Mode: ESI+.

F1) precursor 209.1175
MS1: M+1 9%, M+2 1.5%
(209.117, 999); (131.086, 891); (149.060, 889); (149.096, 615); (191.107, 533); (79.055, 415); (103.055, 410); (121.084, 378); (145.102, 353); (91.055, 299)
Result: Formula only (level 4): ion C12H17O3+; adduct uncertain. Retention 3.7 min.
Peaks: 209.117 C12H17O3+ (precursor) | 191.107 C12H15O2+ (loss of H2O) | 149.096 C10H13O+ (loss of C2H4O2) | 149.060 C9H9O2+ (loss of C3H8O) | 145.102 C11H13+ (loss of CH2O2 + H2O) | 131.086 C10H11+ (loss of C2H6O3) | 103.055 C8H7+ (loss of C4H10O3) | 91.055 C7H7+ (loss of C5H10O3) | 79.055 C6H7+ (loss of C6H10O3)

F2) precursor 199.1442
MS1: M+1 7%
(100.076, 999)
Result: The ion is C10H19N2O2+. Confidence 0.99. Retention 3.9 min.
Peaks: 100.076 C5H10NO+ (loss of C5H9NO)

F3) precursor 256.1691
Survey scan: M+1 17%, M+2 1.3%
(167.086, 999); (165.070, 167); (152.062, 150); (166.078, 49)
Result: The ion is C17H22NO+. Confidence 1.00. Retention 4.0 min.
Peaks: 167.086 C13H11+ (loss of C4H11NO) | 152.062 C12H8+•

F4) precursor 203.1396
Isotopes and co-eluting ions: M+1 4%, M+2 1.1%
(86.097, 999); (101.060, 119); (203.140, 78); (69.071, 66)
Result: Likely formula C9H18N2O3 ([M+H]+, ion C9H19N2O3+). Confidence 0.96. Retention 4.5 min.
Peaks: 203.140 C9H19N2O3+ (precursor) | 101.060 C5H9O2+ (loss of C4H10N2O) | 86.097 C5H12N+ (loss of C4H7NO3) | 69.071 C5H9+ (loss of C4H10N2O3)
Chance of each structure for C9H18N2O3 [M+H]+: Ala-Ile, CCC(C)C(NC(=O)C(C)N)C(=O)O 0.23 | Ala-Leu, CC(C)CC(NC(=O)C(C)N)C(=O)O 0.04 | none of these 0.73

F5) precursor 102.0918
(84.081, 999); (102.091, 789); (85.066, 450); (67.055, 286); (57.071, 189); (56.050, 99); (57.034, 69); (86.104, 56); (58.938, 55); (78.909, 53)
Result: The ion is C5H12NO+. Possibly formed in the source. Confidence 0.96. Retention 4.6 min.
Peaks: 102.091 C5H12NO+ (precursor) | 85.066 C5H9O+ (loss of NH3) | 84.081 C5H10N+ (loss of H2O) | 67.055 C5H7+ (loss of H2O + NH3) | 57.071 C4H9+ (loss of CH3NO) | 57.034 C3H5O+ (loss of C2H7N) | 56.050 C3H6N+ (loss of C2H6O)

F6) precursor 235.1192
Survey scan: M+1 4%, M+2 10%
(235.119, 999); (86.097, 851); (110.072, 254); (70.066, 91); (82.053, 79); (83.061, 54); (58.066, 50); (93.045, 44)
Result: The ion is C11H15N4O2+. Confidence 1.00. Retention 4.7 min.
Peaks: 235.119 C11H15N4O2+ (precursor) | 110.072 C5H8N3+ (loss of C6H7NO2) | 93.045 C5H5N2+ (loss of C6H10N2O2) | 86.097 C5H12N+ (loss of C6H3N3O2) | 83.061 C4H7N2+ (loss of C7H8N2O2) | 70.066 C4H8N+ (loss of C7H7N3O2) | 58.066 C3H8N+ (loss of C8H7N3O2)

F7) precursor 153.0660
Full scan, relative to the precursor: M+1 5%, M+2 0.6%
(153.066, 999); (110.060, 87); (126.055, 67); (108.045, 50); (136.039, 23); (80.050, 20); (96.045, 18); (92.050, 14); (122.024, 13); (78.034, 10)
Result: Tentative: N1-Methyl-2-pyridone-5-carboxamide (C7H8N2O2, [M+H]+), c1(=O)ccc(C(=N)O)cn1C, or a close isomer. Retention 4.8 min.
Peaks: 153.066 C7H9N2O2+ (precursor) | 136.039 C7H6NO2+ (loss of NH3) | 122.024 C6H4NO2+ (loss of CH5N) | 110.060 C6H8NO+ (loss of HNCO) | 108.045 C6H6NO+ (loss of CH3NO) | 92.050 C6H6N+ (loss of CH3NO2) | 80.050 C5H6N+ (loss of C2H3NO2) | 78.034 C5H4N+ (loss of C2H5NO2)

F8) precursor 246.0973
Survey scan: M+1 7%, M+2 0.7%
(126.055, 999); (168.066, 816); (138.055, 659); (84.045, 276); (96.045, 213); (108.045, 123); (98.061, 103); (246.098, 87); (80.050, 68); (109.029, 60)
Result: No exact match. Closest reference: N-acetylglucosamine, CC(O)=NC1C(O)OC(CO)C(O)C1O ([M+H-H2O]+ 204.0866), shifted by +42.0106 (+C2H2O). Ion formula C10H16NO6+. The link is tentative. Retention 4.8 min.
Peaks: 246.098 C10H16NO6+ (precursor) | 168.066 C8H10NO3+ (loss of C2H6O3) | 138.055 C7H8NO2+ (loss of C3H8O4) | 126.055 C6H8NO2+ (loss of C4H8O4) | 109.029 C6H5O2+ (loss of C4H11NO4) | 108.045 C6H6NO+ (loss of C4H10O5) | 98.061 C5H8NO+ (loss of C5H8O5) | 96.045 C5H6NO+ (loss of C5H10O5) | 84.045 C4H6NO+ (loss of C6H10O5) | 80.050 C5H6N+ (loss of C5H10O6)

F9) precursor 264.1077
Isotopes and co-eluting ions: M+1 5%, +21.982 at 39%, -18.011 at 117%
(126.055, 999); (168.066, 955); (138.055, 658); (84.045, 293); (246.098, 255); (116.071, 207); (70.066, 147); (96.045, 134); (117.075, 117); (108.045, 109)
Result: Likely formula C10H17NO7 ([M+H]+, ion C10H18NO7+). Confidence 0.97. Retention 4.8 min.
Peaks: 246.098 C10H16NO6+ (loss of H2O) | 168.066 C8H10NO3+ (loss of C2H8O4) | 138.055 C7H8NO2+ (loss of C3H10O5) | 126.055 C6H8NO2+ (loss of C4H10O5) | 116.071 C5H10NO2+ (loss of C5H8O5) | 108.045 C6H6NO+ (loss of C4H12O6) | 96.045 C5H6NO+ (loss of C5H12O6) | 84.045 C4H6NO+ (loss of C6H12O6) | 70.066 C4H8N+ (loss of C6H10O7)
Chance of each structure for C10H17NO7 [M+H]+: CC(=O)NC1C(O)OC(COC(C)=O)C(O)C1O 0.28 | CC(=O)N(C(C)=O)C1C(O)OC(CO)C(O)C1O 0.09 | none of these 0.63

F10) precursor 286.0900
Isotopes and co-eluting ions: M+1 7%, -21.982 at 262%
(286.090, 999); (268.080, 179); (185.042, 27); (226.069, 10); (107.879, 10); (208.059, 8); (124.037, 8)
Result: Likely formula C10H17NO7 ([M+Na]+, ion C10H17NNaO7+). Confidence 0.97. Retention 5.0 min.
Peaks: 286.090 C10H17NNaO7+ (precursor) | 268.080 C10H15NNaO6+ (loss of H2O) | 226.069 C8H13NNaO5+ (loss of C2H4O2) | 208.059 C8H11NNaO4+ (loss of C2H6O3) | 185.042 C6H10NaO5+ (loss of C4H7NO2) | 124.037 C4H7NNaO2+ (loss of C6H10O5)
Chance of each structure for C10H17NO7 [M+Na]+: CC(=O)N(C(C)=O)C1C(O)OC(CO)C(O)C1O 0.10 | CC(=O)NC1C(O)OC(COC(C)=O)C(O)C1O 0.07 | CC(=O)N(C(C)=O)C(C=O)C(O)C(O)C(O)CO 0.03 | none of these 0.80

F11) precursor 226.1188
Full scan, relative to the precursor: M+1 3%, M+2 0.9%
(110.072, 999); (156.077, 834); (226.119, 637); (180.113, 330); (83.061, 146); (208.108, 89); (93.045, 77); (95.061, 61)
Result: Likely formula C10H15N3O3 ([M+H]+, ion C10H16N3O3+). Confidence 1.00. Retention 5.1 min.
Peaks: 226.119 C10H16N3O3+ (precursor) | 208.108 C10H14N3O2+ (loss of H2O) | 180.113 C9H14N3O+ (loss of CH2O2) | 156.077 C6H10N3O2+ (loss of C4H6O) | 110.072 C5H8N3+ (loss of C5H8O3) | 95.061 C5H7N2+ (loss of C5H9NO3) | 93.045 C5H5N2+ (loss of C5H11NO3) | 83.061 C4H7N2+ (loss of C6H9NO3)

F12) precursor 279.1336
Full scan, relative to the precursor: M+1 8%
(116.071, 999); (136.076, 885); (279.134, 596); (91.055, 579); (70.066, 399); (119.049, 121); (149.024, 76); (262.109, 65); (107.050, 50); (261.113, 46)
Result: Neutral formula C14H18N2O4 ([M+H]+); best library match tyrosyl-proline, SMILES NC(Cc1ccc(O)cc1)C(=O)N1CCCC1C(=O)O. A positional isomer or stereoisomer could give the same spectrum. Retention 5.4 min.
Peaks: 279.134 C14H19N2O4+ (precursor) | 262.109 C14H16NO4+ (loss of NH3) | 136.076 C8H10NO+ tyrosine immonium | 119.049 C8H7O+ (loss of C6H12N2O3) | 116.071 C5H10NO2+ from *N1CCCC1C(=O)O | 91.055 C7H7+ benzyl/tropylium | 70.066 C4H8N+ pyrrolinium (proline/pyrrolidine immonium)

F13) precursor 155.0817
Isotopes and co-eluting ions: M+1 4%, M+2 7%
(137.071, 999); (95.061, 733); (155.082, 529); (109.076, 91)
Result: Likely formula C7H10N2O2 ([M+H]+, ion C7H11N2O2+). Confidence 0.99. Retention 5.5 min.
Peaks: 155.082 C7H11N2O2+ (precursor) | 137.071 C7H9N2O+ (loss of H2O) | 109.076 C6H9N2+ (loss of CH2O2) | 95.061 C5H7N2+ (loss of C2H4O2)
Chance of each structure for C7H10N2O2 [M+H]+: 3-(1-methylimidazol-4-yl)propanoic acid, Cn1cnc(CCC(=O)O)c1 0.23 | none of these 0.77

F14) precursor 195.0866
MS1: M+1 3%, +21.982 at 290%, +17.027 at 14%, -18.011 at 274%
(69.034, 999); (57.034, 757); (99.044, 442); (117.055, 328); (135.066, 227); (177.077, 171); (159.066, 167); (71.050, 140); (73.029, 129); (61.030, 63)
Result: Likely formula C7H14O6 ([M+H]+, ion C7H15O6+). Confidence 0.97. Retention 5.5 min.
Peaks: 177.077 C7H13O5+ (loss of H2O) | 159.066 C7H11O4+ (loss of 2 H2O) | 135.066 C5H11O4+ (loss of C2H4O2) | 117.055 C5H9O3+ (loss of C2H6O3) | 99.044 C5H7O2+ (loss of C2H8O4) | 73.029 C3H5O2+ (loss of C4H10O4) | 71.050 C4H7O+ (loss of C3H8O5) | 69.034 C4H5O+ (loss of C3H10O5) | 57.034 C3H5O+ (loss of C4H10O5)
Chance of each structure for C7H14O6 [M+H]+: [(2S,3S,4R)-2,3,4,5-tetrahydroxypentyl] acetate, CC(=O)OCC(O)C(O)C(O)CO 0.31 | OCC1COC(C(O)CO)C(O)O1 0.13 | 1,2,4,5-tetrahydroxypentan-3-yl acetate, CC(=O)OC(C(O)CO)C(O)CO 0.05 | none of these 0.51

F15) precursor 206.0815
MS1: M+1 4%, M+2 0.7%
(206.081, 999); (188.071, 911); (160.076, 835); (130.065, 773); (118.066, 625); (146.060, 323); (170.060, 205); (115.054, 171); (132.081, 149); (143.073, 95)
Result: Neutral formula C11H11NO3 ([M+H]+); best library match Indolelactic acid, SMILES O=C(O)C(O)Cc1c[nH]c2ccccc12. Retention 5.6 min.
Peaks: 206.081 C11H12NO3+ (precursor) | 188.071 C11H10NO2+ (loss of H2O) | 170.060 C11H8NO+ (loss of 2 H2O) | 160.076 C10H10NO+ (loss of CH2O2) | 146.060 C9H8NO+ (loss of C2H4O2) | 143.073 C10H9N+• | 132.081 C9H10N+ from *Cc1c[nH]c2ccccc12 | 130.065 C9H8N+ indolylmethyl (quinolinium) | 118.066 C8H8N+ from *c1c[nH]c2ccccc12 | 115.054 C9H7+ (loss of C2H5NO3)

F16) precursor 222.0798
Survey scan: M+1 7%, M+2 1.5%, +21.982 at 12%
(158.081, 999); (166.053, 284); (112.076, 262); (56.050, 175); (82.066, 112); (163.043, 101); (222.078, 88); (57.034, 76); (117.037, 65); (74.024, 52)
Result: Likely formula C8H15NO4S ([M+H]+, ion C8H16NO4S+). Confidence 0.97. Retention 5.7 min.
Peaks: 222.078 C8H16NO4S+ (precursor) | 166.053 C5H12NO3S+ (loss of C3H4O) | 163.043 C6H11O3S+ (loss of C2H5NO) | 158.081 C7H12NO3+ (loss of CH4OS) | 117.037 C5H9OS+ (loss of C3H7NO3) | 112.076 C6H10NO+ (loss of C2H6O3S) | 82.066 C5H8N+ (loss of C3H8O4S) | 74.024 C2H4NO2+ (loss of C6H12O2S) | 57.034 C3H5O+ (loss of C5H11NO3S) | 56.050 C3H6N+ (loss of C5H10O4S)
Chance of each structure for C8H15NO4S [M+H]+: CCC(=O)NC(CCS(C)=O)C(=O)O (in silico) 0.20 | none of these 0.80

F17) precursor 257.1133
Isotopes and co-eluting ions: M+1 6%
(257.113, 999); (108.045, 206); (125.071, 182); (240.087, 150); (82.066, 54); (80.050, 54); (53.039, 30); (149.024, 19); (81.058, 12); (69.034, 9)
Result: Likely formula C11H16N2O5 ([M+H]+, ion C11H17N2O5+). Confidence 0.75. Retention 6.1 min.
Peaks: 257.113 C11H17N2O5+ (precursor) | 240.087 C11H14NO5+ (loss of NH3) | 149.024 C8H5O3+ (loss of C3H12N2O2) | 125.071 C6H9N2O+ (loss of C5H8O4) | 108.045 C6H6NO+ (loss of C5H11NO4) | 82.066 C5H8N+ (loss of C6H9NO5) | 80.050 C5H6N+ (loss of C6H11NO5) | 69.034 C4H5O+ (loss of C7H12N2O4) | 53.039 C4H5+
Chance of each structure for C11H16N2O5 [M+H]+: 1-(beta-Ribofuranosyl)-1,4-dihydronicotinamide, NC(=O)C1=CN(C2OC(CO)C(O)C2O)C=CC1 0.49 | none of these 0.51

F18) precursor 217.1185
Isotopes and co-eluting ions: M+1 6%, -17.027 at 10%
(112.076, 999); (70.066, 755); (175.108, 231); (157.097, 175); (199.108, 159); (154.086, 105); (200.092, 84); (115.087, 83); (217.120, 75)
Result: The ion is C9H17N2O4+. Class: Carboxylic acids and derivatives. Confidence 1.00. Retention 6.1 min.
Peaks: 217.120 C9H17N2O4+ (precursor) | 200.092 C9H14NO4+ (loss of NH3) | 199.108 C9H15N2O3+ (loss of H2O) | 175.108 C7H15N2O3+ (loss of C2H2O) | 157.097 C7H13N2O2+ (loss of C2H4O2) | 154.086 C8H12NO2+ (loss of CH5NO2) | 115.087 C5H11N2O+ (loss of C4H6O3) | 112.076 C6H10NO+ (loss of C3H7NO3) | 70.066 C4H8N+ (loss of C5H9NO4)

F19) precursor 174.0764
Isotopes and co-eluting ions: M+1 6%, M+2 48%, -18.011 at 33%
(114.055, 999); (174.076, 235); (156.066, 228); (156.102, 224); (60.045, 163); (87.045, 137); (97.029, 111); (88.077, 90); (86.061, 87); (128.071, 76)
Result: The ion is C7H12NO4+. Confidence 0.99. Retention 6.3 min.
Peaks: 174.076 C7H12NO4+ (precursor) | 156.066 C7H10NO3+ (loss of H2O) | 128.071 C6H10NO2+ (loss of CH2O2) | 114.055 C5H8NO2+ (loss of C2H4O2) | 97.029 C5H5O2+ (loss of C2H7NO2) | 88.077 C4H10NO+ (loss of C3H2O3) | 87.045 C4H7O2+ (loss of C3H5NO2) | 86.061 C4H8NO+ (loss of C3H4O3) | 60.045 C2H6NO+ (loss of C5H6O3)

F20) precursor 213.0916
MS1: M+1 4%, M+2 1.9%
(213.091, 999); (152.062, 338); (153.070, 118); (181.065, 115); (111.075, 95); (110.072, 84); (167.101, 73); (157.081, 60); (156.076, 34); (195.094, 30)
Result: The ion is C14H13O2+. Confidence 0.99. Retention 6.6 min.
Peaks: 213.091 C14H13O2+ (precursor) | 181.065 C13H9O+ (loss of CH4O) | 153.070 C12H9+ (loss of C2H4O2) | 152.062 C12H8+•
Chance of each structure: Kawain, COC1=CC(=O)OC(C=Cc2ccccc2)C1 as [M+H-H2O]+ 0.28 | methyl 4-phenylbenzoate, COC(=O)c1ccc(-c2ccccc2)cc1 as [M+H]+ 0.05 | none of these 0.67

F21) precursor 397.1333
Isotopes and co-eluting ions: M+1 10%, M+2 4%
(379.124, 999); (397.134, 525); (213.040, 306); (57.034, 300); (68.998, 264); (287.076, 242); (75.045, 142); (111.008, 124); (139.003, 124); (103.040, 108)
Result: Precursor ion composition C15H25O12+; no structure assigned. Retention 6.8 min.
Peaks: 397.134 C15H25O12+ (precursor) | 379.124 C15H23O11+ (loss of H2O) | 287.076 C12H15O8+ (loss of C3H10O4) | 213.040 C9H9O6+ (loss of C6H16O6) | 111.008 C5H3O3+ | 103.040 C4H7O3+ | 75.045 C3H7O2+ | 68.998 C3HO2+ | 57.034 C3H5O+

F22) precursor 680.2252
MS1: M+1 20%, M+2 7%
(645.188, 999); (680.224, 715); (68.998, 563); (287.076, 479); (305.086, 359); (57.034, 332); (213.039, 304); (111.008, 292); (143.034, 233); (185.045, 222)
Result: Likely formula C24H38O21 ([M+NH4]+, ion C24H42NO21+). Confidence 0.96. Retention 6.9 min.
Peaks: 680.224 C24H42NO21+ (precursor) | 645.188 C24H37O20+ (loss of H2O + NH3) | 305.086 C12H17O9+ | 287.076 C12H15O8+ | 213.039 C9H9O6+ | 185.045 C8H9O5+ | 143.034 C6H7O4+ | 111.008 C5H3O3+ | 68.998 C3HO2+ | 57.034 C3H5O+

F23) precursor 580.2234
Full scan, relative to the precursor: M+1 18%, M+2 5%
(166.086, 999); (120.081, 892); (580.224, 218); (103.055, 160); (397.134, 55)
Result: Level 4: C24H38NO15+. Retention 6.9 min.
Peaks: 580.224 C24H38NO15+ (precursor) | 397.134 C15H25O12+ (loss of C9H13NO3) | 166.086 C9H12NO2+ | 103.055 C8H7+

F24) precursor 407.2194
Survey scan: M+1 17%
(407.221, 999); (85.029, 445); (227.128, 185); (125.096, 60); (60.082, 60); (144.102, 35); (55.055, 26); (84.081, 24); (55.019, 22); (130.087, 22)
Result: Likely formula C18H34N2O6S ([M+H]+, ion C18H35N2O6S+). Confidence 0.91. Retention 7.0 min.
Peaks: 407.221 C18H35N2O6S+ (precursor) | 227.128 C12H19O4+ (loss of C6H16N2O2S) | 144.102 C7H14NO2+ | 130.087 C6H12NO2+ | 125.096 C8H13O+ | 85.029 C4H5O2+ | 84.081 C5H10N+ | 60.082 C3H10N+ | 55.055 C4H7+ | 55.019 C3H3O+
Chance of each structure for C18H34N2O6S [M+H]+: CCCCCC(CC(=O)OC(CC(=O)[O-])C[N+](C)(C)C)SCC(N)C(=O)O (in silico) 0.19 | none of these 0.81

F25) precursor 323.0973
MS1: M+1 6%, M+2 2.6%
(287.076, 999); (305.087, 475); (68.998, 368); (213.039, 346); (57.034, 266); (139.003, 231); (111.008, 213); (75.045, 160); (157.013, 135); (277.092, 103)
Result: The ion is C12H19O10+. Confidence 0.91. Retention 7.2 min.
Peaks: 305.087 C12H17O9+ (loss of H2O) | 287.076 C12H15O8+ (loss of 2 H2O) | 277.092 C11H17O8+ (loss of CH2O2) | 213.039 C9H9O6+ (loss of C3H10O4) | 157.013 C6H5O5+ (loss of C6H14O5) | 111.008 C5H3O3+ | 75.045 C3H7O2+ | 68.998 C3HO2+ | 57.034 C3H5O+

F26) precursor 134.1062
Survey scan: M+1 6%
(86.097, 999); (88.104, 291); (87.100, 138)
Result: No confident match or formula. Retention 7.5 min.

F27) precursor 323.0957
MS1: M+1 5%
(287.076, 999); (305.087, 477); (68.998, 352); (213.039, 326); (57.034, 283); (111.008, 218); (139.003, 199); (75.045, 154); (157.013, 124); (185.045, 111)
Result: Likely formula C12H18O10 ([M+H]+, ion C12H19O10+). Confidence 0.91. Retention 7.6 min.
Peaks: 305.087 C12H17O9+ (loss of H2O) | 287.076 C12H15O8+ (loss of 2 H2O) | 213.039 C9H9O6+ (loss of C3H10O4) | 185.045 C8H9O5+ (loss of C4H10O5) | 157.013 C6H5O5+ (loss of C6H14O5) | 111.008 C5H3O3+ | 75.045 C3H7O2+ | 68.998 C3HO2+ | 57.034 C3H5O+
Chance of each structure: O=C(CC(O)(CC(=O)OCC(O)CO)C(=O)O)OCC(O)CO as [M+H-H2O]+ 0.10 | O=C(O)CC(O)(CC(=O)OCC(O)CO)C(=O)OCC(O)CO as [M+H-H2O]+ 0.09 | O=C(CC1(O)CC(=O)OCC(CO)OC1=O)OCC(O)CO as [M+H]+ (in silico) 0.04 | none of these 0.77

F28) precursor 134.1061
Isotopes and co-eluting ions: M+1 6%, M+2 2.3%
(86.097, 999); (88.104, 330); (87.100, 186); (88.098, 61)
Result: Not annotated. Retention 7.7 min.

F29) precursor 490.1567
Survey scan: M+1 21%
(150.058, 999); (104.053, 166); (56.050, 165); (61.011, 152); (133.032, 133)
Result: No annotation. Retention 8.3 min.

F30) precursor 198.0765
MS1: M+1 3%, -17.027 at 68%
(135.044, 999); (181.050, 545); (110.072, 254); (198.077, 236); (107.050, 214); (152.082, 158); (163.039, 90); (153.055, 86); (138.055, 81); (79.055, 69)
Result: The ion is C9H12NO4+. Confidence 1.00. Retention 8.3 min.
Peaks: 198.077 C9H12NO4+ (precursor) | 181.050 C9H9O4+ (loss of NH3) | 163.039 C9H7O3+ (loss of H2O + NH3) | 153.055 C8H9O3+ (loss of CH3NO) | 138.055 C7H8NO2+ (loss of C2H4O2) | 135.044 C8H7O2+ (loss of CH5NO2) | 107.050 C7H7O+ (loss of C2H5NO3) | 79.055 C6H7+ (loss of C3H5NO4)

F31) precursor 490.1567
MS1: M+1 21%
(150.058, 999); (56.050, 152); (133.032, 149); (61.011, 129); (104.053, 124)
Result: Not annotated. Retention 8.3 min.

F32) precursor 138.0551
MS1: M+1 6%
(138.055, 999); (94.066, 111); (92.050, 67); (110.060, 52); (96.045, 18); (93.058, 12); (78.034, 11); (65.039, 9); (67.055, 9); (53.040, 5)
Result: The ion is C7H8NO2+. Confidence 1.00. Retention 8.4 min.
Peaks: 138.055 C7H8NO2+ (precursor) | 110.060 C6H8NO+ (loss of CO) | 96.045 C5H6NO+ (loss of C2H2O) | 94.066 C6H8N+ (loss of CO2) | 93.058 C6H7N+• | 92.050 C6H6N+ (loss of CH2O2) | 78.034 C5H4N+ (loss of C2H4O2) | 67.055 C5H7+ (loss of C2HNO2) | 65.039 C5H5+ (loss of C2H3NO2) | 53.040 C4H5+ (loss of C3H3NO2)

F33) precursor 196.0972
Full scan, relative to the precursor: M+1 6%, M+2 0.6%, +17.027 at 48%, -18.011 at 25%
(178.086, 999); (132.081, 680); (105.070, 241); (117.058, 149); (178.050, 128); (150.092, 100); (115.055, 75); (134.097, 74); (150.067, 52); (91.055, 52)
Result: Likely formula C10H13NO3 ([M+H]+, ion C10H14NO3+). Confidence 0.94. Retention 8.4 min.
Peaks: 178.086 C10H12NO2+ (loss of H2O) | 150.092 C9H12NO+ (loss of CH2O2) | 134.097 C9H12N+ (loss of CH2O3) | 132.081 C9H10N+ (loss of CH2O2 + H2O) | 117.058 C8H7N+• | 115.055 C9H7+ (loss of CH7NO3) | 105.070 C8H9+ (loss of C2H5NO3) | 91.055 C7H7+ (loss of C3H7NO3)

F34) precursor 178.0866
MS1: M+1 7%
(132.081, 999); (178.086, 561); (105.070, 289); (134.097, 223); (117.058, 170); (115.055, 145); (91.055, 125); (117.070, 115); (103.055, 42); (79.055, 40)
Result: The ion is C10H12NO2+. Confidence 1.00. Possibly an in-source product of F33. Retention 8.4 min.
Peaks: 178.086 C10H12NO2+ (precursor) | 134.097 C9H12N+ (loss of CO2) | 132.081 C9H10N+ (loss of CH2O2) | 117.070 C9H9+ (loss of CH3NO2) | 117.058 C8H7N+• | 115.055 C9H7+ (loss of CH5NO2) | 105.070 C8H9+ (loss of C2H3NO2) | 103.055 C8H7+ (loss of C2H5NO2) | 91.055 C7H7+ (loss of C3H5NO2) | 79.055 C6H7+ (loss of C4H5NO2)

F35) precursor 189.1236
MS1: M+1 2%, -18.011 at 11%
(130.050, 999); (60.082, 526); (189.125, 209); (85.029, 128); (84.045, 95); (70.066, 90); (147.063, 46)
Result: The ion is C8H17N2O3+. Confidence 1.00. Retention 8.7 min.
Peaks: 189.125 C8H17N2O3+ (precursor) | 130.050 C5H8NO3+ (loss of C3H9N) | 85.029 C4H5O2+ (loss of C4H12N2O) | 84.045 C4H6NO+ (loss of C4H11NO2) | 70.066 C4H8N+ (loss of C4H9NO3) | 60.082 C3H10N+ (loss of C5H7NO3)
Chance of each structure: DIBOA tetrahexose, C[N+](C)(C)C(CCC(N)=O)C(=O)[O-] as [M]+ 0.30 | C[N+](C)(C)CC(CC(N)=O)C(=O)O as [M]+ (in silico) 0.04 | none of these 0.66

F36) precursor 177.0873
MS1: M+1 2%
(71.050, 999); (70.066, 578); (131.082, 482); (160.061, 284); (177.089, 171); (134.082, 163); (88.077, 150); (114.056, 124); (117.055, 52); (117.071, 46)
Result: Likely formula C6H12N2O4 ([M+H]+, ion C6H13N2O4+). Confidence 0.88. Retention 8.7 min.
Peaks: 177.089 C6H13N2O4+ (precursor) | 160.061 C6H10NO4+ (loss of NH3) | 134.082 C5H12NO3+ (loss of HNCO) | 131.082 C5H11N2O2+ (loss of CH2O2) | 117.055 C5H9O3+ (loss of CH4N2O) | 114.056 C5H8NO2+ (loss of CH5NO2) | 88.077 C4H10NO+ (loss of C2H3NO3) | 71.050 C4H7O+ (loss of C2H6N2O3) | 70.066 C4H8N+ (loss of C2H5NO4)
Chance of each structure for C6H12N2O4 [M+H]+: NC(=O)OCCCC(N)C(=O)O (in silico) 0.14 | 5-(carbamoylamino)-2-hydroxypentanoic acid, NC(=O)NCCCC(O)C(=O)O (in silico) 0.09 | none of these 0.77

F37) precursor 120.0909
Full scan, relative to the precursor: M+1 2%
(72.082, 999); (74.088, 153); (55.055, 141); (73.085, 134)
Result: No confident match or formula. Retention 9.0 min.

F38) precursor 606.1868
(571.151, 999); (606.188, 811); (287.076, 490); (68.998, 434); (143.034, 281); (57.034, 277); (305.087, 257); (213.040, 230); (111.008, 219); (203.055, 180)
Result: Likely formula C21H32O19 ([M+NH4]+, ion C21H36NO19+). Class: Carboxylic acids and derivatives. Confidence 0.98. Retention 9.1 min.
Peaks: 606.188 C21H36NO19+ (precursor) | 571.151 C21H31O18+ (loss of H2O + NH3) | 305.087 C12H17O9+ | 287.076 C12H15O8+ | 213.040 C9H9O6+ | 203.055 C8H11O6+ | 143.034 C6H7O4+ | 111.008 C5H3O3+ | 68.998 C3HO2+ | 57.034 C3H5O+
Chance of each structure for C21H32O19 [M+NH4]+: O=C(CC(O)(CC(=O)OCC(O)COC(=O)CC(O)(CC(=O)OCC(O)CO)C(=O)O)C(=O)O)OCC(O)CO (in silico) 0.17 | O=C(O)CC(O)(CC(=O)OCC(O)COC(=O)CC(O)(CC(=O)OCC(O)CO)C(=O)O)C(=O)OCC(O)CO (in silico) 0.03 | none of these 0.80

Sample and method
Sample origin: Homo sapiens
MS platform: Thermo Q Exactive HF hybrid Orbitrap
Clinical group: not peanut allergic (tolerant)
Material: feces
Time: infancy
Run details: chromatography: HILIC; SeQuant ZIC-pHILIC (150 x 2.1 mm,5um); allergic infant: Tolerant infant
Study: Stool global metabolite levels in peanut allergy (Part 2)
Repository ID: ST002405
